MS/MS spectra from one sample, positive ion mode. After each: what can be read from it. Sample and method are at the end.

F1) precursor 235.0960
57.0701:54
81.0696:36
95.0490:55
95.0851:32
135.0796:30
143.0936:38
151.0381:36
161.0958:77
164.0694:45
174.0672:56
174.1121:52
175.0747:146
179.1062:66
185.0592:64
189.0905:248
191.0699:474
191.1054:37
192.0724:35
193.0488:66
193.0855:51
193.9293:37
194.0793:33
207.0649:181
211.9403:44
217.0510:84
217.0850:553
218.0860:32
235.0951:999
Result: Likely formula C13H14O4 ([M+H]+, ion C13H15O4+). Elutes at 1.8 min.
Assigned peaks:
235.0951: C13H15O4+ precursor
217.0850: C13H13O3+ loss of H2O
207.0649: C11H11O4+ loss of C2H4
193.0855: C11H13O3+ loss of C2H2O
193.0488: C10H9O4+ loss of C3H6
191.1054: C12H15O2+ loss of CO2
191.0699: C11H11O3+ loss of C2H4O
189.0905: C12H13O2+ loss of CH2O2
185.0592: C12H9O2+ loss of CH6O2
179.1062: C11H15O2+ loss of C2O2
175.0747: C11H11O2+ loss of C2H4O2
174.0672: C11H10O2+•
161.0958: C11H13O+ loss of C2H2O3
151.0381: C8H7O3+ loss of C5H8O
135.0796: C9H11O+
95.0851: C7H11+
95.0490: C6H7O+
81.0696: C6H9+
57.0701: C4H9+

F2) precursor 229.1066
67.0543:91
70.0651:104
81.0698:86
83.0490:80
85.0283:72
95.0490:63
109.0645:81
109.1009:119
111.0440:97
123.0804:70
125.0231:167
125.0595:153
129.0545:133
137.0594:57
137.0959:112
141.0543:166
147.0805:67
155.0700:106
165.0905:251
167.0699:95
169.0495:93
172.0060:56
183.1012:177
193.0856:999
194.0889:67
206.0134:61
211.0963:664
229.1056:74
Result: Formula only (level 4): C11H16O5, [M+H]+. Elutes at 1.8 min.
Assigned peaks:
229.1056: C11H17O5+ precursor
211.0963: C11H15O4+ loss of H2O
193.0856: C11H13O3+ loss of 2 H2O
183.1012: C10H15O3+ loss of CH2O2
169.0495: C8H9O4+ loss of C3H8O
167.0699: C9H11O3+ loss of C2H6O2
165.0905: C10H13O2+ loss of CH2O2 + H2O
155.0700: C8H11O3+ loss of C3H6O2
147.0805: C10H11O+ loss of CH6O4
141.0543: C7H9O3+ loss of C4H8O2
137.0959: C9H13O+ loss of C2H4O4
137.0594: C8H9O2+ loss of C3H8O3
129.0545: C6H9O3+
125.0595: C7H9O2+
125.0231: C6H5O3+
123.0804: C8H11O+
111.0440: C6H7O2+
109.1009: C8H13+
109.0645: C7H9O+
95.0490: C6H7O+
85.0283: C4H5O2+
83.0490: C5H7O+
81.0698: C6H9+
67.0543: C5H7+

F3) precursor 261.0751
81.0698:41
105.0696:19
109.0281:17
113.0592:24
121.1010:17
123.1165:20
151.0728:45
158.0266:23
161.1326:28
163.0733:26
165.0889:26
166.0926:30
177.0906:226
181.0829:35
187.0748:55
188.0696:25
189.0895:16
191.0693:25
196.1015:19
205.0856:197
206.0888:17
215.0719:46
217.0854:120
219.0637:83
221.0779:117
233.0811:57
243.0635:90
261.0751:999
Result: The ion is C14H13O5+. Elutes at 1.8 min.
Assigned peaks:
261.0751: C14H13O5+ precursor
233.0811: C13H13O4+ loss of CO
219.0637: C12H11O4+ loss of C2H2O
217.0854: C13H13O3+ loss of CO2
205.0856: C12H13O3+ loss of C2O2
191.0693: C11H11O3+ loss of C3H2O2
187.0748: C12H11O2+ loss of C2H2O3
177.0906: C11H13O2+ loss of C3O3
113.0592: C6H9O2+
109.0281: C6H5O2+
105.0696: C8H9+
81.0698: C6H9+
Possible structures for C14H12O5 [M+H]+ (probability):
COc1cc(O)c2c(=O)oc3c(c2c1)C(=O)CC3C 5%
1-deoxyrubralactone, COc1cc(O)c2c(=O)oc3c(c2c1)C(C)CC3=O 5%
6-hydroxy-2,3,8-trimethyl-4-oxochromene-5,7-dicarbaldehyde, Cc1oc2c(C)c(C=O)c(O)c(C=O)c2c(=O)c1C 4%
other 86%

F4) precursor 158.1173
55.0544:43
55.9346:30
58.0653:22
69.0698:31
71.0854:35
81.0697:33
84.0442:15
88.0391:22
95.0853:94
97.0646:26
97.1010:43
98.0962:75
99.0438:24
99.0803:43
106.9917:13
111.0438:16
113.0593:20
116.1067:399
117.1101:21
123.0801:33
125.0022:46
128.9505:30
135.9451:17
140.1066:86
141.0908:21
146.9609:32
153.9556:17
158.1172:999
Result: Likely formula C8H15NO2 ([M+H]+, ion C8H16NO2+). Elutes at 1.8 min.
Assigned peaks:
158.1172: C8H16NO2+ precursor
141.0908: C8H13O2+ loss of NH3
140.1066: C8H14NO+ loss of H2O
123.0801: C8H11O+ loss of H2O + NH3
116.1067: C6H14NO+ loss of C2H2O
113.0593: C6H9O2+ loss of C2H7N
99.0803: C6H11O+ loss of C2H5NO
99.0438: C5H7O2+ loss of C3H9N
98.0962: C6H12N+ loss of C2H4O2
97.1010: C7H13+ loss of CH3NO2
97.0646: C6H9O+ loss of C2H7NO
95.0853: C7H11+ loss of CH5NO2
88.0391: C3H6NO2+ loss of C5H10
81.0697: C6H9+ loss of C2H7NO2
71.0854: C5H11+ loss of C3H5NO2
69.0698: C5H9+ loss of C3H7NO2
58.0653: C3H8N+
55.0544: C4H7+

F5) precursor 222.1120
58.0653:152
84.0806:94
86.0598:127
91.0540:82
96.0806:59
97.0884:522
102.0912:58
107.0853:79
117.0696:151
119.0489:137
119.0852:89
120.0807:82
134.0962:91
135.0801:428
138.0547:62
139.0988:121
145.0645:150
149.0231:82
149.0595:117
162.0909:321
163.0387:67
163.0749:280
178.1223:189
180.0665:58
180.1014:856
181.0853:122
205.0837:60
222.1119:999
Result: The ion is C12H16NO3+. Elutes at 1.9 min.
Assigned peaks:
222.1119: C12H16NO3+ precursor
181.0853: C10H13O3+ loss of C2H3N
180.1014: C10H14NO2+ loss of C2H2O
178.1223: C11H16NO+ loss of CO2
163.0749: C10H11O2+ loss of C2H5NO
163.0387: C9H7O3+ loss of C3H9N
162.0909: C10H12NO+ loss of C2H4O2
149.0595: C9H9O2+ loss of C3H7NO
149.0231: C8H5O3+ loss of C4H11N
145.0645: C10H9O+ loss of C2H7NO2
138.0547: C7H8NO2+ loss of C5H8O
135.0801: C9H11O+ loss of C3H5NO2
134.0962: C9H12N+ loss of C3H4O3
120.0807: C8H10N+
119.0852: C9H11+
119.0489: C8H7O+
117.0696: C9H9+
107.0853: C8H11+
102.0912: C5H12NO+
96.0806: C6H10N+
91.0540: C7H7+
86.0598: C4H8NO+
84.0806: C5H10N+
58.0653: C3H8N+

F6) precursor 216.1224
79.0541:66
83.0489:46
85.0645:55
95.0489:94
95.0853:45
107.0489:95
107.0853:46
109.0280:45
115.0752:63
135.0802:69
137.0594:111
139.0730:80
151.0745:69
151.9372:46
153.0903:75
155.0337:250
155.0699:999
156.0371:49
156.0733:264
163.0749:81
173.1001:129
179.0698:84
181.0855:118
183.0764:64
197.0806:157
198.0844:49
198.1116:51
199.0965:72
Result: Likely formula C10H14O4 ([M+NH4]+, ion C10H18NO4+). Elutes at 1.9 min.
Assigned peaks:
199.0965: C10H15O4+ loss of NH3
198.1116: C10H16NO3+ loss of H2O
181.0855: C10H13O3+ loss of H2O + NH3
163.0749: C10H11O2+ loss of 2 H2O + NH3
155.0699: C8H11O3+ loss of C2H7NO
153.0903: C9H13O2+ loss of CH5NO2
151.0745: C9H11O2+ loss of CH7NO2
137.0594: C8H9O2+ loss of C2H9NO2
135.0802: C9H11O+ loss of CH7NO3
115.0752: C6H11O2+
109.0280: C6H5O2+
107.0853: C8H11+
107.0489: C7H7O+
95.0853: C7H11+
95.0489: C6H7O+
85.0645: C5H9O+
83.0489: C5H7O+
79.0541: C6H7+

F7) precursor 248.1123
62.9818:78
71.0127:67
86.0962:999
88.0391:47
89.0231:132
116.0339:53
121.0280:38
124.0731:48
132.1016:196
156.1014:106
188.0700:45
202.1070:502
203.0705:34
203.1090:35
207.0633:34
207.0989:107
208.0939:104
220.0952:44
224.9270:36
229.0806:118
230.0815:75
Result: Likely formula C10H17NO6 ([M+H]+, ion C10H18NO6+). Class: Carboxylic acids and derivatives. Elutes at 1.9 min.
Assigned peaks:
202.1070: C9H16NO4+ loss of CH2O2
156.1014: C8H14NO2+ loss of C2H4O4
132.1016: C6H14NO2+
116.0339: C4H6NO3+
89.0231: C3H5O3+
88.0391: C3H6NO2+
86.0962: C5H12N+
71.0127: C3H3O2+

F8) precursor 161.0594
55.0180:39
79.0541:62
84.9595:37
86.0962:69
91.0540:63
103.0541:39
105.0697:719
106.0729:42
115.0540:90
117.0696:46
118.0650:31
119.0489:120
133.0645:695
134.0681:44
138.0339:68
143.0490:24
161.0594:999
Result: The ion is C10H9O2+. Elutes at 2.0 min.
Assigned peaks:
161.0594: C10H9O2+ precursor
133.0645: C9H9O+ loss of CO
119.0489: C8H7O+ loss of C2H2O
117.0696: C9H9+ loss of CO2
115.0540: C9H7+ loss of CH2O2
105.0697: C8H9+ loss of C2O2
103.0541: C8H7+ loss of C2H2O2
91.0540: C7H7+ loss of C3H2O2
79.0541: C6H7+ loss of C4H2O2
55.0180: C3H3O+

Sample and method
MS platform: Q Exactive
Method: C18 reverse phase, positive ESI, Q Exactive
Run type: pooled QC
Data set: Chemical and Genetic Fungal Diversity
